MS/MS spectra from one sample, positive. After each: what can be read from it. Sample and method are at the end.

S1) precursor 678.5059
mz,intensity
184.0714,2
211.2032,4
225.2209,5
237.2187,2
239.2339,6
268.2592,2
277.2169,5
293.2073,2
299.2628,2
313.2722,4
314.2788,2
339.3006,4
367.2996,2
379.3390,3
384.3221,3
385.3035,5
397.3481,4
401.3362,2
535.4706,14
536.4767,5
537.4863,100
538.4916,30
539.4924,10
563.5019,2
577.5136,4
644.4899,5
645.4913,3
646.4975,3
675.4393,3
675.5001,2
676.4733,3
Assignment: phosphatidylethanolamine; PE 31:0; C36H72NO8P; [M+H]+. Only the total of carbons and double bonds is known. RT 8.8 min.
Annotated peaks: 537.4863 = C34H65O4+ | 535.4706 = C34H63O4+ | 313.2722 = C19H37O3+ | 277.2169 = C18H29O2+ | 225.2209 = C15H29O+

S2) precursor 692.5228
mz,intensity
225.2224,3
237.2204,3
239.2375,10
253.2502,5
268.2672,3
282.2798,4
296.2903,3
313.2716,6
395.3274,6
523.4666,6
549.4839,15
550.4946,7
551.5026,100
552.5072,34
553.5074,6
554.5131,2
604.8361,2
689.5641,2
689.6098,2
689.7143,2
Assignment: Lipid: PE 32:0 (C37H74NO8P, [M+H]+). RT 12.1 min.
Annotated peaks: 551.5026 = C35H67O4+ | 550.4946 = C31H69NO4P+ | 395.3274 = C21H48O4P+ | 239.2375 = C16H31O+

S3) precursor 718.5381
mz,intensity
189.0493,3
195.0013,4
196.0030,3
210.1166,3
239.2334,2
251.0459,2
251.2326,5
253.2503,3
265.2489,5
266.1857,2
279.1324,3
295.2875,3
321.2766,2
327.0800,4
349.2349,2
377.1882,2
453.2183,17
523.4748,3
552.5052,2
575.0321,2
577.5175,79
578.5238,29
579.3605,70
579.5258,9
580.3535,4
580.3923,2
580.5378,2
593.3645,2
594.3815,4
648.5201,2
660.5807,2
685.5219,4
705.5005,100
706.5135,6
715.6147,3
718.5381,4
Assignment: [M+H]+ of PE 34:1, C39H76NO8P (rule-based lipid annotation). RT 11.5 min.
Annotated peaks: 718.5381 = C39H77NO8P+ (precursor) | 577.5175 = C37H69O4+

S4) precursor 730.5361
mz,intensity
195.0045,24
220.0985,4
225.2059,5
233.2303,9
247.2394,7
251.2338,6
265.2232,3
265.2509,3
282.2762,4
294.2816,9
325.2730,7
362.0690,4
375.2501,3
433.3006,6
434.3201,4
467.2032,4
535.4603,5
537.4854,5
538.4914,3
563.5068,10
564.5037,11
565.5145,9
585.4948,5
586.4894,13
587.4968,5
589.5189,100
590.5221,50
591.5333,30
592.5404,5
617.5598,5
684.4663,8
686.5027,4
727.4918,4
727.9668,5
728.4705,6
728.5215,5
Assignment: PE 35:2, C40H76NO8P, [M+H]+; phosphatidylethanolamine by its class-specific fragments. RT 12.1 min.
Annotated peaks: 591.5333 = C38H71O4+ | 589.5189 = C38H69O4+ | 563.5068 = C39H65NO+• | 537.4854 = C34H65O4+ | 325.2730 = C20H37O3+ | 195.0045 = C5H8O6P+

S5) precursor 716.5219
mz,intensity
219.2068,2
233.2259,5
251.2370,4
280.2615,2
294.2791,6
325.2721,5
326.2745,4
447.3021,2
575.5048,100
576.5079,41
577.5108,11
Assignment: PE 34:2, C39H74NO8P, [M+H]+; phosphatidylethanolamine by its class-specific fragments. RT 9.2 min.
Annotated peaks: 575.5048 = C37H67O4+ | 325.2721 = C20H37O3+ | 294.2791 = C19H36NO+ | 251.2370 = C17H31O+ | 233.2259 = C17H29+

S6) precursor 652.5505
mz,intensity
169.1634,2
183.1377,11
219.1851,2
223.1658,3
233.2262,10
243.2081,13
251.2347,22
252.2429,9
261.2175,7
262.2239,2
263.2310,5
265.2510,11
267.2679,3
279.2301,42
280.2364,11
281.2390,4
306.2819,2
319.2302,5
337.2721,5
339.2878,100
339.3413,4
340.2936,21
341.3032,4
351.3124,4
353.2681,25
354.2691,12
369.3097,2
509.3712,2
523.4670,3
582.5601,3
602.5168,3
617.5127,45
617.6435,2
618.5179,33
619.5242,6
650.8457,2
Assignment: Tentative composition C39H74NO6+. RT 10.7 min.
Annotated peaks: 617.5127 = C39H69O5+ | 353.2681 = C21H37O4+ | 341.3032 = C21H41O3+ | 339.2878 = C21H39O3+ | 337.2721 = C21H37O3+ | 233.2262 = C17H29+ | 183.1377 = C11H19O2+

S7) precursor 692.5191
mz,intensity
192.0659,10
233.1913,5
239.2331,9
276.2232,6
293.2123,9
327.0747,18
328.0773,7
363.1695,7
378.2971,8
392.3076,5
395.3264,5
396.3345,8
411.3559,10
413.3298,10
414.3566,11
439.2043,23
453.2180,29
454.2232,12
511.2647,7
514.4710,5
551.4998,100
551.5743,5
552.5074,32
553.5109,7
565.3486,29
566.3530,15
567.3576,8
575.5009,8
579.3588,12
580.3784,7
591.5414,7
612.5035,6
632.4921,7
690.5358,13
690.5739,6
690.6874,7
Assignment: Lipid: PE 32:0 (C37H74NO8P, [M+H]+). Only the total of carbons and double bonds is known. RT 10.8 min.
Annotated peaks: 414.3566 = C24H48NO4+ | 395.3264 = C21H48O4P+ | 192.0659 = C10H10NO3+

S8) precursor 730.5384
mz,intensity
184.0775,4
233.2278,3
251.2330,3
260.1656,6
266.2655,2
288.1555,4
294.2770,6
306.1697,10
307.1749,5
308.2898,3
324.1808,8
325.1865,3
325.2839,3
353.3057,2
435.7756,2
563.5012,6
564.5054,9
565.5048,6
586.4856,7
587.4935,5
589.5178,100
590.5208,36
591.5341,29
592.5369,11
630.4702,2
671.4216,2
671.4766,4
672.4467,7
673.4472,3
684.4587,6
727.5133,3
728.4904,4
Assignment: Lipid: PE 35:2 (C40H76NO8P, [M+H]+). RT 9.1 min.
Annotated peaks: 591.5341 = C38H71O4+ | 589.5178 = C38H69O4+ | 563.5012 = C36H67O4+ | 324.1808 = C17H26NO5+ | 306.1697 = C17H24NO4+

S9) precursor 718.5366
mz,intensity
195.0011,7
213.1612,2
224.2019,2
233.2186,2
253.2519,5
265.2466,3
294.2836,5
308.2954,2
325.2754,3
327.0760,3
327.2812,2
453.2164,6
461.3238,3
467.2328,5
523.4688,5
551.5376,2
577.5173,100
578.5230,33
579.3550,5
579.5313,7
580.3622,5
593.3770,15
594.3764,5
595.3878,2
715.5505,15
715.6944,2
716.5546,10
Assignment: PE 34:1, C39H76NO8P, [M+H]+; phosphatidylethanolamine by its class-specific fragments. RT 12.0 min.
Annotated peaks: 579.5313 = C37H71O4+ | 577.5173 = C37H69O4+ | 253.2519 = C17H33O+

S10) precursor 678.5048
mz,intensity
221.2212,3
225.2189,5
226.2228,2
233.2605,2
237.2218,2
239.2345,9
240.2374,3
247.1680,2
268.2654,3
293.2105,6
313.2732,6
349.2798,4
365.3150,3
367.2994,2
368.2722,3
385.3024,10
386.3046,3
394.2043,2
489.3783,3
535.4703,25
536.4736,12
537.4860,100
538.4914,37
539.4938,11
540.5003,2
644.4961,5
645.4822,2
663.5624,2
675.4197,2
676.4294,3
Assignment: Fragments are those of a phosphatidylethanolamine. Mass fits PE 31:0, C36H72NO8P, as [M+H]+. RT 8.8 min.
Annotated peaks: 537.4860 = C34H65O4+ | 535.4703 = C34H63O4+ | 313.2732 = C19H37O3+ | 293.2105 = C18H29O3+

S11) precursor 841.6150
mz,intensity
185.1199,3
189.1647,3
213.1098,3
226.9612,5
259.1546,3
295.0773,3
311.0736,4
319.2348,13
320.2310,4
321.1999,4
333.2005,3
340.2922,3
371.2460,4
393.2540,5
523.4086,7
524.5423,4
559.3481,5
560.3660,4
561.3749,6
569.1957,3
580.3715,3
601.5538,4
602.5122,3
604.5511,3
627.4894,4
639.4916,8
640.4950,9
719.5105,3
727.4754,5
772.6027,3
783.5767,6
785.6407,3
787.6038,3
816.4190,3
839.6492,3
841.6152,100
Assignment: No confident match or formula. RT 11.6 min.

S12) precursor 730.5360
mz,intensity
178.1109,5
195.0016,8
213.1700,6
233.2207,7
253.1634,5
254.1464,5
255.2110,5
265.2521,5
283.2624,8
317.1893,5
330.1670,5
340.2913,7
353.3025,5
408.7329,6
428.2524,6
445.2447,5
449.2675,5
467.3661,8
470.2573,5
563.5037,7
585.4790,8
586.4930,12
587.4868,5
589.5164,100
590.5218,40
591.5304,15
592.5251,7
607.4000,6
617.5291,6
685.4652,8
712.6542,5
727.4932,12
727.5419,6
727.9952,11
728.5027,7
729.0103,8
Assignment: phosphatidylethanolamine; PE 35:2; C40H76NO8P; [M+H]+. RT 10.6 min.
Annotated peaks: 589.5164 = C38H69O4+ | 586.4930 = C34H69NO4P+ | 563.5037 = C36H67O4+ | 467.3661 = C28H52O3P+ | 449.2675 = C22H42O7P+ | 330.1670 = C12H29NO7P+ | 317.1893 = C23H25O+ | 283.2624 = C18H35O2+ | 265.2521 = C18H33O+ | 255.2110 = C19H27+

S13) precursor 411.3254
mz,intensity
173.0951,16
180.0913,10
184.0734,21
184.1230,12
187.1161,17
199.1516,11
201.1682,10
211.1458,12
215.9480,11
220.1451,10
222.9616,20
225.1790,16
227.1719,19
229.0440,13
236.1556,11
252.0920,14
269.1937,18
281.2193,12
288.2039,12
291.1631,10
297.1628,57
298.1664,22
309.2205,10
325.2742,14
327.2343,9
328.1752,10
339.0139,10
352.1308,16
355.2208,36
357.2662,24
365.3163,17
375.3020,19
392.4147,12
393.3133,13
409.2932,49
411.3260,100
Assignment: Not annotated. RT 8.9 min.

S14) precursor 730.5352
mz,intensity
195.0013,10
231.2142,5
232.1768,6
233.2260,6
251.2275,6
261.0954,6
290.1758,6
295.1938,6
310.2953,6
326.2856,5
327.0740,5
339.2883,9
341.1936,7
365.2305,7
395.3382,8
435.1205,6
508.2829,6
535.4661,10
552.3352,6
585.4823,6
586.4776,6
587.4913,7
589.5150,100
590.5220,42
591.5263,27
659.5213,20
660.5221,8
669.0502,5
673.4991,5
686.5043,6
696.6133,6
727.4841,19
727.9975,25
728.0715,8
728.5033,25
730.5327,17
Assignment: Level 3: PE 35:2 | C40H76NO8P | [M+H]+. RT 10.6 min.
Annotated peaks: 730.5327 = C40H77NO8P+ (precursor) | 365.2305 = C21H33O5+ | 339.2883 = C21H39O3+ | 290.1758 = C17H24NO3+ | 233.2260 = C17H29+

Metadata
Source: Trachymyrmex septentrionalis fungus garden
Instrument: maXis
Study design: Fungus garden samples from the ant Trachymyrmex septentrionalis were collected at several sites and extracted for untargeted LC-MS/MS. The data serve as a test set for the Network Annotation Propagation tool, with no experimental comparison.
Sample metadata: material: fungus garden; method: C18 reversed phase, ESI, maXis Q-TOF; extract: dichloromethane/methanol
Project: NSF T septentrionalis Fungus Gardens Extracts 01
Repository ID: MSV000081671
